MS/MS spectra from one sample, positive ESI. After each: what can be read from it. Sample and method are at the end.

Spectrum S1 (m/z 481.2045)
95.0853 2
97.1010 2
121.1008 1
167.0321 1
177.1634 8 C13H21+
185.0418 2
195.1738 8 C13H23O+
227.0520 3
233.1240 1
233.1507 16 C13H22NaO2+
269.2111 2
271.0426 4
275.1612 6 C15H24NaO3+
377.1924 6 C19H30NaO6+
395.2035 61 C19H32NaO7+
419.2033 11 C21H32NaO7+
437.2139 100 C21H34NaO8+
481.2034 31 C22H34NaO10+ precursor
What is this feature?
Ion C22H34NaO10+, likely [M+Na]+ of C22H34O10; structure open. Observed at 608 s.
Ranked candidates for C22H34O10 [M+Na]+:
  CC1=CC(=O)CC(C)(C)C1CCC(C)OC1OC(COC(=O)CC(=O)O)C(O)C(O)C1O 0.17
  not listed 0.83

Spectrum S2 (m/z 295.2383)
81.0694 7 C6H9+
84.0802 2
95.0851 3
123.1164 64 C9H15+
156.1017 7 C8H14NO2+
166.0328 2
194.1538 6 C12H20NO+
222.1237 2
222.1488 100 C13H20NO2+
288.6888 2
295.2384 13 C17H31N2O2+ precursor
Identity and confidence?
Ion C17H31N2O2+, likely [M+H]+ of C17H30N2O2; structure open. Observed at 609 s.
Ranked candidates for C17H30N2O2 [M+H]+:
  CC1(C)CC(N2C(=O)CC(C(C)(C)C)C2=O)CC(C)(C)N1 0.07
  CCC(C)C1CC(=O)N(C2CC(C)(C)NC(C)(C)C2)C1=O 0.05
  CCCCC1CC(=O)N(C2CC(C)(C)NC(C)(C)C2)C1=O 0.04
  CC(C)CC1CC(=O)N(C2CC(C)(C)NC(C)(C)C2)C1=O 0.03
  not listed 0.81

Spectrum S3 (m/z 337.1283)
105.0695 5 C8H9+
119.0851 19 C9H11+
131.0487 4 C9H7O+
133.1008 19 C10H13+
143.0853 5 C11H11+
145.0647 5 C10H9O+
145.1009 16 C11H13+
147.0804 4 C10H11O+
149.0593 12 C9H9O2+
159.1165 14 C12H15+
161.0957 100 C11H13O+
169.1008 10 C13H13+
173.0958 90 C12H13O+
187.1114 36 C13H15O+
197.0958 7 C14H13O+
215.1065 28 C14H15O2+
233.1171 64 C14H17O3+
251.1276 10 C14H19O4+
What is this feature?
Ion C17H21O7+, likely [M+H]+ of C17H20O7; structure open. Observed at 613 s.

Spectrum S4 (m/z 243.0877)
160.1867 6
172.0866 97 C10H10N3+
198.0659 32 C11H8N3O+
200.0820 12 C11H10N3O+
216.0555 8
216.0764 100 C11H10N3O2+
243.0873 46 C12H11N4O2+ precursor
Best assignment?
Best structure, with high confidence: lumichrome, Cc1cc2nc3[nH]c(=O)[nH]c(=O)c3nc2cc1C (C12H10N4O2, [M+H]+). Class: Pteridines and derivatives. Observed at 613 s.
Ranked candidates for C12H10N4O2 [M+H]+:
  lumichrome, Cc1cc2nc3[nH]c(=O)[nH]c(=O)c3nc2cc1C 0.94
  not listed 0.06

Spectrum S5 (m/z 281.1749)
81.0695 12 C6H9+
83.0486 6 C5H7O+
91.0537 16 C7H7+
93.0693 21 C7H9+
95.0487 25 C6H7O+
97.0643 4 C6H9O+
105.0690 5 C8H9+
109.0642 36 C7H9O+
113.0590 4
119.0487 6 C8H7O+
119.0846 4 C9H11+
137.0592 35 C8H9O2+
139.1112 4 C9H15O+
147.0801 9 C10H11O+
155.0697 100 C8H11O3+
157.1011 4
159.1170 4
171.1148 4
What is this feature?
Ion C16H25O4+, likely [M+H]+ of C16H24O4; structure open. Observed at 614 s.

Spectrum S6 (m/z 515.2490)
85.0280 6 C4H5O2+
97.0282 3
99.0438 3
103.0385 8 C4H7O3+
107.0488 4 C7H7O+
107.0853 13 C8H11+
121.1009 5 C9H13+
122.0718 4
127.0386 17 C6H7O3+
133.1008 73 C10H13+
135.0802 7 C9H11O+
137.0958 42 C9H13O+
145.0280 4 C9H5O2+
145.0492 9 C6H9O4+
149.1322 9 C11H17+
173.1319 8 C13H17+
177.0545 22 C10H9O3+
191.1429 100 C13H19O+
What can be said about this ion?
Ion formula C25H39O11+; adduct and structure open. Observed at 614 s.

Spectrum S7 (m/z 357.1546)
81.0694 25 C6H9+
93.0694 70 C7H9+
107.0850 36 C8H11+
109.0642 31 C7H9O+
119.0850 24 C9H11+
121.0643 50 C8H9O+
127.0748 31 C7H11O2+
135.0799 33 C9H11O+
145.1006 26 C11H13+
147.1164 78 C11H15+
157.1008 45 C12H13+
171.1163 68 C13H15+
173.0957 24 C12H13O+
175.1113 45 C12H15O+
189.1269 67 C13H17O+
199.1112 79 C14H15O+
217.1219 100 C14H17O2+
235.1327 28 C14H19O3+
What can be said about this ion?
Ion C17H25O8+, likely [M+H]+ of C17H24O8; structure open. Observed at 615 s.

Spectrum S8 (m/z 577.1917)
145.0280 25 C9H5O2+
147.0437 79 C9H7O2+
177.0543 100 C10H9O3+
189.9086 4
221.0800 7 C12H13O4+
251.0902 6 C13H15O5+
258.0547 4
492.0791 5
Identity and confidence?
Ion formula C28H33O13+; adduct and structure open. Class: Glycerolipids. Observed at 616 s.

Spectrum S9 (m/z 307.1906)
93.0695 6 C7H9+
99.0436 5 C5H7O2+
105.0696 4 C8H9+
107.0849 6 C8H11+
113.0592 100 C6H9O2+
121.0642 4
121.1007 12 C9H13+
123.0800 4 C8H11O+
127.0382 4 C6H7O3+
131.0853 4 C10H11+
135.0794 4 C9H11O+
137.0958 5 C9H13O+
147.0797 5 C10H11O+
159.1165 9 C12H15+
181.0490 5 C9H9O4+
187.1119 11 C13H15O+
229.1587 10 C16H21O+
243.1736 4 C17H23O+
Identity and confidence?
Ion formula C18H27O4+; adduct and structure open. Observed at 616 s.

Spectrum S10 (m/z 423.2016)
81.0331 12 C5H5O+
95.0854 11 C7H11+
97.0279 67 C5H5O2+
107.0849 17 C8H11+
109.0279 40 C6H5O2+
109.1007 75 C8H13+
119.0850 24 C9H11+
121.1009 17 C9H13+
123.0792 12 C8H11O+
127.0386 40 C6H7O3+
133.1007 31 C10H13+
135.1164 100 C10H15+
137.0956 32 C9H13O+
151.1113 17 C10H15O+
151.1478 17 C11H19+
175.1480 53 C13H19+
193.1583 90 C13H21O+
213.0393 14 C9H9O6+
What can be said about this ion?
Ion formula C22H31O8+; adduct and structure open. Observed at 617 s.

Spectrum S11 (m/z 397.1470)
109.1003 6 C8H13+
126.9998 9 C3H4NaO4+
127.0384 6 C6H7O3+
135.1163 9 C10H15+
175.1474 6 C13H19+
178.0496 6
193.1585 5 C13H21O+
206.0439 6
231.1357 5 C13H20NaO2+
233.1147 3
249.1458 20 C13H22NaO3+
275.1240 4
293.1358 100 C14H22NaO5+
311.1465 25
335.1464 4
337.0817 8
353.1574 11
397.1472 14 C17H26NaO9+ precursor
What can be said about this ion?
Ion formula C17H26NaO9+; adduct and structure open. May be an in-source fragment. Observed at 617 s.

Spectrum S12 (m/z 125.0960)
81.0695 100 C6H9+
82.0648 23
83.0487 30 C5H7O+
83.0853 7 C6H11+
91.0537 41 C7H7+
95.0489 18 C6H7O+
97.1007 21 C7H13+
105.0695 12
107.0854 15 C8H11+
125.0957 23 C8H13O+ precursor
What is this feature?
Ion C8H13O+, likely [M+H]+ of C8H12O; structure open. Observed at 618 s.
Ranked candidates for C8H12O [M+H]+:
  3,4-dimethyl-2-methylidenecyclopentan-1-one, C=C1C(=O)CC(C)C1C 0.06
  4,4-dimethyl-2-methylidenecyclopentan-1-one, C=C1CC(C)(C)CC1=O 0.04
  not listed 0.90

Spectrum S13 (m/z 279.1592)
85.0644 87 C5H9O+
105.0695 39 C8H9+
107.0852 35 C8H11+
119.0851 32 C9H11+
123.0801 100 C8H11O+
131.0852 58 C10H11+
133.1008 39 C10H13+
135.0801 30 C9H11O+
137.0594 28 C8H9O2+
145.1008 34 C11H13+
149.0958 64 C10H13O+
159.0802 39 C11H11O+
163.0750 32 C10H11O2+
173.1323 46 C13H17+
177.0907 38 C11H13O2+
197.1323 27 C15H17+
215.1431 63 C15H19O+
233.1535 32 C15H21O2+
Best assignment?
Ion C16H23O4+, likely [M+H]+ of C16H22O4; structure open. Observed at 619 s.

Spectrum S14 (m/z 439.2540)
83.0486 4 C5H7O+
85.0280 100 C4H5O2+
97.0280 10 C5H5O2+
109.0278 7 C6H5O2+
111.0436 8 C6H7O2+
127.0384 14 C6H7O3+
129.0542 28 C6H9O3+
145.0494 8 C6H9O4+
147.0645 9 C6H11O4+
Which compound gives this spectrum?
Ion C20H39O10+, likely [M+H]+ of C20H38O10; structure open. Class: Fatty Acyls. Observed at 620 s.
Ranked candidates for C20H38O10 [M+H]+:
  CCCCCCCCOC1OC(CO)C(O)C(O)C1OC1OC(C)C(O)C(O)C1O 0.11
  CCCCCCCCOC1OC(CO)C(OC2OC(C)C(O)C(O)C2O)C(O)C1O 0.04
  CCCCCCCCOC1OC(COC2OC(C)C(O)C(O)C2O)C(O)C(O)C1O 0.04
  CCCCCCCCOC1OC(CO)C(O)C(OC2OC(C)C(O)C(O)C2O)C1O 0.03
  not listed 0.78

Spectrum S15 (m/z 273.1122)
83.0488 10 C5H7O+
119.0489 6 C8H7O+
147.0439 39 C9H7O2+
147.0811 5
153.0180 84 C7H5O4+
171.0287 19
171.1161 8 C13H15+
175.0386 8 C10H7O3+
175.0750 12 C11H11O2+
175.1121 8 C12H15O+
185.0968 5
189.0915 7
203.0701 13 C12H11O3+
203.1064 52 C13H15O2+
217.0857 98 C13H13O3+
217.1219 6 C14H17O2+
245.0857 6
245.1171 100 C15H17O3+
What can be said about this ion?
Ion formula C16H17O4+; adduct and structure open. Observed at 621 s.

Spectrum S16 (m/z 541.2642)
107.0486 49 C7H7O+
107.0850 11 C8H11+
121.0641 9 C8H9O+
121.1007 10 C9H13+
123.0797 10 C8H11O+
125.0597 7 C7H9O2+
135.0438 26 C8H7O2+
149.0956 32 C10H13O+
149.1323 12 C11H17+
151.1113 13 C10H15O+
153.0543 100 C8H9O3+
163.1478 20 C12H19+
171.0648 15 C8H11O4+
173.1325 14 C13H17+
191.1427 39 C13H19O+
209.1534 24 C13H21O2+
297.0974 14
345.0965 21
Which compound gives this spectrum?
Ion formula C27H41O11+; adduct and structure open. Observed at 621 s.

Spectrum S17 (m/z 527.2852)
93.0695 24 C7H9+
97.0278 8 C5H5O2+
121.0643 100 C8H9O+
139.0749 87 C8H11O2+
149.0956 14 C10H13O+
157.0857 12 C8H13O3+
163.1476 7 C12H19+
191.1429 11 C13H19O+
196.1287 4
209.1531 5 C13H21O2+
225.0067 4
283.1175 17 C14H19O6+
374.4547 6
Which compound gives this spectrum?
Ion formula C27H43O10+; adduct and structure open. Observed at 622 s.

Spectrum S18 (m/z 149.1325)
81.0695 41 C6H9+
91.0537 43 C7H7+
93.0695 100 C7H9+
95.0487 26
95.0851 12 C7H11+
103.0542 4
105.0444 4
105.0693 17 C8H9+
107.0850 58 C8H11+
109.0643 6
119.0850 4
121.1007 20 C9H13+
149.1321 13 C11H17+ precursor
Annotation?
Ion formula C11H17+; adduct and structure open. Observed at 622 s.

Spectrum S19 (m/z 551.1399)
85.0283 1
109.0281 1
127.0388 2
137.0594 2
151.0751 6 C9H11O2+
153.0181 49 C7H5O4+
159.0286 1
171.0286 41 C7H7O5+
177.0545 24 C10H9O3+
179.0337 14 C9H7O4+
195.0287 3
219.0285 1
261.0393 2
261.0756 2
285.0754 5 C16H13O5+
303.0861 100 C16H15O6+
303.1175 1
Annotation?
Ion C25H27O14+, likely [M+H]+ of C25H26O14; structure open. Class: Flavonoids. Observed at 625 s.
Ranked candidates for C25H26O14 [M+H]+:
  COc1ccc(C2CC(=O)c3c(O)cc(OC4OC(COC(=O)CC(=O)O)C(O)C(O)C4O)cc3O2)cc1O (in silico) 0.19
  not listed 0.81

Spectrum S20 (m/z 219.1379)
91.0538 83 C7H7+
93.0694 30 C7H9+
95.0850 24 C7H11+
105.0694 86 C8H9+
117.0694 61 C9H9+
119.0851 76 C9H11+
121.0644 24 C8H9O+
131.0487 54 C9H7O+
131.0851 100 C10H11+
133.1007 94 C10H13+
145.0644 28 C10H9O+
145.1008 60 C11H13+
147.1165 72 C11H15+
149.0593 67 C9H9O2+
159.0801 18 C11H11O+
159.1165 77 C12H15+
173.1322 65 C13H17+
201.1269 24 C14H17O+
What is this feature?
Ion formula C14H19O2+; adduct and structure open. Observed at 627 s.

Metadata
Organism or sample type: Sorghum bicolor
MS platform: Orbitrap Fusion
Sample: method: HSS T3 reversed-phase LC, positive ESI, Orbitrap Fusion; material: root; strain: accession PI29
Data set: Sorghum Root Metabolomics
